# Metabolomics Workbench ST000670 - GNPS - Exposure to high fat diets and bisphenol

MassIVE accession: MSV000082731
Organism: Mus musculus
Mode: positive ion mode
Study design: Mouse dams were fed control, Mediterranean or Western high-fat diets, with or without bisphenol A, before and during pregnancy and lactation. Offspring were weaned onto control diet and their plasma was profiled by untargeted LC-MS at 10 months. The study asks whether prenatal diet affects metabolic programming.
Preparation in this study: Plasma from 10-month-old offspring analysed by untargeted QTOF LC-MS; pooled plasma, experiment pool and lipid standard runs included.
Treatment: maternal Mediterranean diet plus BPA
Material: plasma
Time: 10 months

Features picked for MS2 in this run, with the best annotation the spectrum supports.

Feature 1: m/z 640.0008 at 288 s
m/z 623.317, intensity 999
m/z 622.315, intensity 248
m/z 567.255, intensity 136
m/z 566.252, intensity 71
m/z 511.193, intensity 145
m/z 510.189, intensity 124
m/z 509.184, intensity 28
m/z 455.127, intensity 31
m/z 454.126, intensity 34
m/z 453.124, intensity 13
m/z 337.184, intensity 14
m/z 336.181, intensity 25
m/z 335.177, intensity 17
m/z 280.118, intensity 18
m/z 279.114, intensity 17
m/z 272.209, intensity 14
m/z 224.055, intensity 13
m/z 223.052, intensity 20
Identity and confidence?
No annotation.

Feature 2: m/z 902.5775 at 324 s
m/z 902.576, intensity 171, ion C47H85NO13P+ (precursor)
m/z 885.549, intensity 150, ion C47H82O13P+
m/z 625.517, intensity 999
m/z 449.340, intensity 32
m/z 339.288, intensity 62, ion C21H39O3+
Identity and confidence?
Ion C47H85NO13P+, likely [M+NH4]+ of C47H81O13P; structure open.

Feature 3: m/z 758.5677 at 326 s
m/z 758.571, intensity 999, ion C42H81NO8P+ (precursor)
m/z 756.151, intensity 6
m/z 740.605, intensity 7
m/z 740.545, intensity 492
m/z 740.242, intensity 5
m/z 723.448, intensity 6
m/z 711.496, intensity 153
m/z 708.442, intensity 9
m/z 698.517, intensity 7
m/z 653.436, intensity 18
m/z 313.272, intensity 7
m/z 184.073, intensity 287, ion C5H15NO4P+
m/z 124.997, intensity 6
What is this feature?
PC 34:2, C42H80NO8P, [M+H]+; phosphatidylcholine by its class-specific fragments. Only the total of carbons and double bonds is known.
